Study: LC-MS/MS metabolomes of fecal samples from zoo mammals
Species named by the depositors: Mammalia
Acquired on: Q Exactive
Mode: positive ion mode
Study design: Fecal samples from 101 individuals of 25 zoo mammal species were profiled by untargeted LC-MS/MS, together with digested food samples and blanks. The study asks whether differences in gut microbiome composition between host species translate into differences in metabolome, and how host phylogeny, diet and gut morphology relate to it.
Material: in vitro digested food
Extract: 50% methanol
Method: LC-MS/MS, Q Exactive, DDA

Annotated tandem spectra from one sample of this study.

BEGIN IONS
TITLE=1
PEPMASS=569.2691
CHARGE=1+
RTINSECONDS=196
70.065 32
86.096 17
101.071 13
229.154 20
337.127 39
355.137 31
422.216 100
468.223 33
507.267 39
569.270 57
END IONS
C26H38N6NaO7+; most likely C26H38N6O7 as [M+Na]+. No structure assigned. Class: Polypeptides. Estimated probability 0.98.
Chance of each structure for C26H38N6O7 [M+Na]+: CCC(C)C(NC(=O)C(CCC(N)=O)NC(=O)C(N)Cc1c[nH]c2ccccc12)C(=O)NC(C(=O)O)C(C)O (in silico), p=0.13; CC(C)CC(NC(=O)C(CCC(N)=O)NC(=O)C(N)Cc1c[nH]c2ccccc12)C(=O)NC(C(=O)O)C(C)O (in silico), p=0.05; other, p=0.82
Peaks: 70.065 = C4H8N+; 86.096 = C5H12N+; 101.071 = C4H9N2O+; 229.154 = C11H21N2O3+; 569.270 = precursor

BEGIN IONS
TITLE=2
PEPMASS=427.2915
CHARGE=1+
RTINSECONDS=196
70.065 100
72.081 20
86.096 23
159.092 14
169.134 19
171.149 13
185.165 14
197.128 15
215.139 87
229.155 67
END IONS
C21H39N4O5+; most likely C21H38N4O5 as [M+H]+. No structure assigned. Class: Polypeptides. Estimated probability 0.95.
Chance of each structure for C21H38N4O5 [M+H]+: CC(C)CC(NC(=O)C(N)C(C)C)C(=O)N1CCCC1C(=O)NC(C(=O)O)C(C)C, p=0.15; CCC(C)C(NC(=O)C(N)C(C)C)C(=O)N1CCCC1C(=O)NC(C(=O)O)C(C)C (in silico), p=0.07; other, p=0.78
Peaks: 70.065 = C4H8N+; 72.081 = C4H10N+; 86.096 = C5H12N+; 159.092 = C10H11N2+; 169.134 = C9H17N2O+; 171.149 = C9H19N2O+; 185.165 = C10H21N2O+; 197.128 = C10H17N2O2+; 215.139 = C10H19N2O3+; 229.155 = C11H21N2O3+

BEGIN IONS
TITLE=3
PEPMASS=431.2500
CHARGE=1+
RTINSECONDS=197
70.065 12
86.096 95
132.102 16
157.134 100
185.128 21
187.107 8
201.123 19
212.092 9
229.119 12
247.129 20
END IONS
C19H35N4O7+; most likely C19H34N4O7 as [M+H]+. No structure assigned. Class: Polypeptides. Estimated probability 0.97.
Peaks: 70.065 = C4H8N+; 86.096 = C5H12N+; 132.102 = C6H14NO2+; 157.134 = C8H17N2O+; 185.128 = C9H17N2O2+; 187.107 = C8H15N2O3+; 201.123 = C9H17N2O3+; 212.092 = C10H14NO4+; 229.119 = C10H17N2O4+; 247.129 = C10H19N2O5+

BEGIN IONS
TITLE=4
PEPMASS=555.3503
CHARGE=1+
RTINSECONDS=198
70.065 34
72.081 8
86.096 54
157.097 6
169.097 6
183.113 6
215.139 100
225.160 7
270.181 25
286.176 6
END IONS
C26H47N6O7+; most likely C26H46N6O7 as [M+H]+. No structure assigned. Class: Polypeptides. Estimated probability 0.99.
Peaks: 70.065 = C4H8N+; 72.081 = C4H10N+; 86.096 = C5H12N+; 157.097 = C7H13N2O2+; 169.097 = C8H13N2O2+; 183.113 = C9H15N2O2+; 215.139 = C10H19N2O3+; 225.160 = C12H21N2O2+; 270.181 = C13H24N3O3+; 286.176 = C13H24N3O4+

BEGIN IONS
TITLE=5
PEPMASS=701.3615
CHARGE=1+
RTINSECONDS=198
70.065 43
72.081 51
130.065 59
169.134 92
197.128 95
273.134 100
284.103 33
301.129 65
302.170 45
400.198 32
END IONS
C33H49N8O9+; most likely C33H48N8O9 as [M+H]+. No structure assigned. Class: Polypeptides. Estimated probability 0.98.
Chance of each structure for C33H48N8O9 [M+H]+: CC(C)C(NC(=O)C1CCCN1C(=O)C(NC(=O)C(Cc1c[nH]c2ccccc12)NC(=O)C(N)CC(N)=O)C(C)C)C(=O)NC(CO)C(=O)O (in silico), p=0.13; other, p=0.87
Peaks: 70.065 = C4H8N+; 72.081 = C4H10N+; 130.065 = C9H8N+; 169.134 = C9H17N2O+; 197.128 = C10H17N2O2+; 273.134 = C14H17N4O2+; 284.103 = C15H14N3O3+; 301.129 = C15H17N4O3+; 302.170 = C13H24N3O5+

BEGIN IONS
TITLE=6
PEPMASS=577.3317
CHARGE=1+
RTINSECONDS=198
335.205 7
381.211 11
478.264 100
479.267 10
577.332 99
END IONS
C26H46N6NaO7+; most likely C26H46N6O7 as [M+Na]+. No structure assigned. Class: Polypeptides. Estimated probability 0.99.
Peaks: 335.205 = C15H28N4NaO3+; 381.211 = C16H30N4NaO5+; 478.264 = C21H37N5NaO6+; 577.332 = precursor

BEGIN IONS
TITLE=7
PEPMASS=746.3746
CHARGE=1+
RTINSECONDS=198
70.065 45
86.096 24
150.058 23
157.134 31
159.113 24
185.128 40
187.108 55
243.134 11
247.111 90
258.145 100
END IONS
Composition C32H56N7O11S+; not identified further. Class: Carboxylic acids and derivatives. Estimated probability 0.92.
Peaks: 70.065 = C4H8N+; 86.096 = C5H12N+; 150.058 = C5H12NO2S+; 157.134 = C8H17N2O+; 159.113 = C7H15N2O2+; 185.128 = C9H17N2O2+; 187.108 = C8H15N2O3+; 243.134 = C11H19N2O4+; 258.145 = C11H20N3O4+

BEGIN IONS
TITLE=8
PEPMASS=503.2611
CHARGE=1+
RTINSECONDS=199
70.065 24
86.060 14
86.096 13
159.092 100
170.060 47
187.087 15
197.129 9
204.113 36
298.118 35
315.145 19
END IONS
C24H35N6O6+; most likely C24H34N6O6 as [M+H]+. No structure assigned. Estimated probability 0.91.
Chance of each structure for C24H34N6O6 [M+H]+: CC(C)CC(NC(=O)C(CCC(N)=O)NC(=O)C(N)Cc1c[nH]c2ccccc12)C(=O)NCC(=O)O (in silico), p=0.06; CCC(C)C(NC(=O)C(CCC(N)=O)NC(=O)C(N)Cc1c[nH]c2ccccc12)C(=O)NCC(=O)O (in silico), p=0.04; other, p=0.90
Peaks: 70.065 = C4H8N+; 86.060 = C4H8NO+; 86.096 = C5H12N+; 159.092 = C10H11N2+; 170.060 = C11H8NO+; 187.087 = C11H11N2O+; 197.129 = C10H17N2O2+; 204.113 = C11H14N3O+; 298.118 = C16H16N3O3+; 315.145 = C16H19N4O3+

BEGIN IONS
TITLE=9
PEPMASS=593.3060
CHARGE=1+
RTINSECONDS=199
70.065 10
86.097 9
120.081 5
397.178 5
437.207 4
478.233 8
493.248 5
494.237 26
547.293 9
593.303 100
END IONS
C26H46KN6O7+; most likely C26H46N6O7 as [M+K]+. No structure assigned. Class: Polypeptides. Another ion of the same compound would help confirm this. Estimated probability 0.91.
Peaks: 70.065 = C4H8N+; 86.097 = C5H12N+; 120.081 = C8H10N+; 397.178 = C22H30KO4+; 437.207 = C23H32KN3O3+•; 494.237 = C21H37KN5O6+; 593.303 = precursor

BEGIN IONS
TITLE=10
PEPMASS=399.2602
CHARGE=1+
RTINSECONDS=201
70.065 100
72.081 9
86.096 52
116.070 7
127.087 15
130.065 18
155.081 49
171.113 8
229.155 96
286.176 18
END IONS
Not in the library, but it fragments like diprotin A (CCC(C)C(N)C(=O)N1CCCC1C(=O)NC(C(=O)O)C(C)CC) offset by +57.0215 = +C2H3NO. Ion C19H35N4O5+, neutral C19H34N4O5. The formula is firmer than the structure.
Peaks: 70.065 = C4H8N+; 72.081 = C4H10N+; 86.096 = C5H12N+; 116.070 = C5H10NO2+; 127.087 = C6H11N2O+; 155.081 = C7H11N2O2+; 229.155 = C11H21N2O3+; 286.176 = C13H24N3O4+

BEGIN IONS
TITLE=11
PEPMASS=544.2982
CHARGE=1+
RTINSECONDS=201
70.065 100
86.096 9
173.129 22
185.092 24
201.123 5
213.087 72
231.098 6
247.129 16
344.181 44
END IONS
C24H42N5O9+; most likely C24H41N5O9 as [M+H]+. No structure assigned. Estimated probability 1.00.
Peaks: 70.065 = C4H8N+; 86.096 = C5H12N+; 173.129 = C8H17N2O2+; 185.092 = C8H13N2O3+; 201.123 = C9H17N2O3+; 213.087 = C9H13N2O4+; 231.098 = C9H15N2O5+; 247.129 = C10H19N2O5+; 344.181 = C15H26N3O6+

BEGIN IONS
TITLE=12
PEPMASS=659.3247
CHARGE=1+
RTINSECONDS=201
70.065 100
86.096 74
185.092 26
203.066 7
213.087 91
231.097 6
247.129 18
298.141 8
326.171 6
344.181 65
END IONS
Composition C28H47N6O12+; not identified further. Estimated probability 1.00.
Peaks: 70.065 = C4H8N+; 86.096 = C5H12N+; 185.092 = C8H13N2O3+; 203.066 = C7H11N2O5+; 213.087 = C9H13N2O4+; 231.097 = C9H15N2O5+; 247.129 = C10H19N2O5+; 326.171 = C15H24N3O5+; 344.181 = C15H26N3O6+

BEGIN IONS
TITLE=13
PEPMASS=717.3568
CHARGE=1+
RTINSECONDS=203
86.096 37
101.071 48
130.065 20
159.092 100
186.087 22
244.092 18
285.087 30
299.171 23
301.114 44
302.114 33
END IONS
C33H49N8O10+; most likely C33H48N8O10 as [M+H]+. No structure assigned. Class: Polypeptides. Estimated probability 0.98.
Chance of each structure for C33H48N8O10 [M+H]+: CC(C)CC(NC(=O)CNC(=O)C(CCC(N)=O)NC(=O)C(CC(=O)O)NC(=O)C(N)Cc1c[nH]c2ccccc12)C(=O)NC(C(=O)O)C(C)C (in silico), p=0.12; other, p=0.88
Peaks: 86.096 = C5H12N+; 101.071 = C4H9N2O+; 130.065 = C9H8N+; 159.092 = C10H11N2+; 186.087 = C7H12N3O3+; 244.092 = C7H12N6O4+•; 285.087 = C15H13N2O4+; 301.114 = C11H17N4O6+; 302.114 = C15H16N3O4+

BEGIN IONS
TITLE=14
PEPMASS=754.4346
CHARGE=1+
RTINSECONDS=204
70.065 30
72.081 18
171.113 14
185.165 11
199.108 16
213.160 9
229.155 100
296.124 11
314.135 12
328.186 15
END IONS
C35H60N7O11+; most likely C35H59N7O11 as [M+H]+. No structure assigned. Estimated probability 0.97.
Peaks: 70.065 = C4H8N+; 72.081 = C4H10N+; 171.113 = C8H15N2O2+; 185.165 = C10H21N2O+; 199.108 = C9H15N2O3+; 213.160 = C11H21N2O2+; 229.155 = C11H21N2O3+; 296.124 = C13H18N3O5+; 314.135 = C13H20N3O6+; 328.186 = C15H26N3O5+

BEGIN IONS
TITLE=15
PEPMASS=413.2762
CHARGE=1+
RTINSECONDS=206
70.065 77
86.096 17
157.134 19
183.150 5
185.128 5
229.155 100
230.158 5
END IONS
C20H37N4O5+; most likely C20H36N4O5 as [M+H]+. No structure assigned. Class: Polypeptides. Estimated probability 0.99.
Peaks: 70.065 = C4H8N+; 86.096 = C5H12N+; 157.134 = C8H17N2O+; 183.150 = C10H19N2O+; 185.128 = C9H17N2O2+; 229.155 = C11H21N2O3+

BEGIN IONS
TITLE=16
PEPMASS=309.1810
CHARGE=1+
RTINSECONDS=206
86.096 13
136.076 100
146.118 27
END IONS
Level 3: related to the [M+H]+ ion of H-Tyr-Leu-OH, CC(C)CC(NC(=O)C(N)Cc1ccc(O)cc1)C(=O)O, with +CH2 (+14.0157 Da). Likely C16H24N2O4, observed as [M+H]+. Most simply one more CH2 (methylated form or homolog), position undetermined.
Peaks: 86.096 = C5H12N+; 136.076 = C8H10NO+; 146.118 = C7H16NO2+

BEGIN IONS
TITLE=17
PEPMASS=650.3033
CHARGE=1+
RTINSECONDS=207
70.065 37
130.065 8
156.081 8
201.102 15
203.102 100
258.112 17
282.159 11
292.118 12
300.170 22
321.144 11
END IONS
C30H44N5O11+; most likely C30H43N5O11 as [M+H]+. No structure assigned. Estimated probability 0.90.
Peaks: 70.065 = C4H8N+; 130.065 = C9H8N+; 156.081 = C11H10N+; 201.102 = C12H13N2O+; 203.102 = C8H15N2O4+; 258.112 = C15H16NO3+; 282.159 = C17H20N3O+; 292.118 = C15H18NO5+; 300.170 = C17H22N3O2+; 321.144 = C16H21N2O5+

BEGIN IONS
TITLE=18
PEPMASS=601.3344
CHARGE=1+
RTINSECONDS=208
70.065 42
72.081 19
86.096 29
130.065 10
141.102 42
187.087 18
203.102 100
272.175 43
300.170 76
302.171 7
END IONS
Composition C30H45N6O7+; not identified further. Class: Polypeptides. Estimated probability 1.00.
Peaks: 70.065 = C4H8N+; 72.081 = C4H10N+; 86.096 = C5H12N+; 130.065 = C9H8N+; 141.102 = C7H13N2O+; 187.087 = C11H11N2O+; 203.102 = C8H15N2O4+; 272.175 = C16H22N3O+; 300.170 = C17H22N3O2+; 302.171 = C13H24N3O5+

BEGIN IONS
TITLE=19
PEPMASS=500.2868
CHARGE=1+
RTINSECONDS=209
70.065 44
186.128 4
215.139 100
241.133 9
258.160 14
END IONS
Composition C26H38N5O5+; not identified further. Class: Polypeptides. Estimated probability 0.99.
Peaks: 70.065 = C4H8N+; 186.128 = C13H16N+; 215.139 = C10H19N2O3+; 241.133 = C15H17N2O+; 258.160 = C15H20N3O+

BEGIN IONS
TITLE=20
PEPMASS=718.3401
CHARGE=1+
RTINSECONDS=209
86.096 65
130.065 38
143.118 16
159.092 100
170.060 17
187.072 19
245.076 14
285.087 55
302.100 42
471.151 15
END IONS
C33H48N7O11+; most likely C33H47N7O11 as [M+H]+. No structure assigned. Class: Polypeptides. Estimated probability 0.94.
Chance of each structure for C33H47N7O11 [M+H]+: CC(C)CC(NC(=O)CNC(=O)C(CCC(=O)O)NC(=O)C(CC(=O)O)NC(=O)C(N)Cc1c[nH]c2ccccc12)C(=O)NC(C(=O)O)C(C)C (in silico), p=0.12; other, p=0.88
Peaks: 86.096 = C5H12N+; 130.065 = C9H8N+; 143.118 = C7H15N2O+; 159.092 = C10H11N2+; 170.060 = C11H8NO+; 187.072 = C7H11N2O4+; 245.076 = C9H13N2O6+; 285.087 = C15H13N2O4+; 302.100 = C12H12N7O3+; 471.151 = C22H23N4O8+
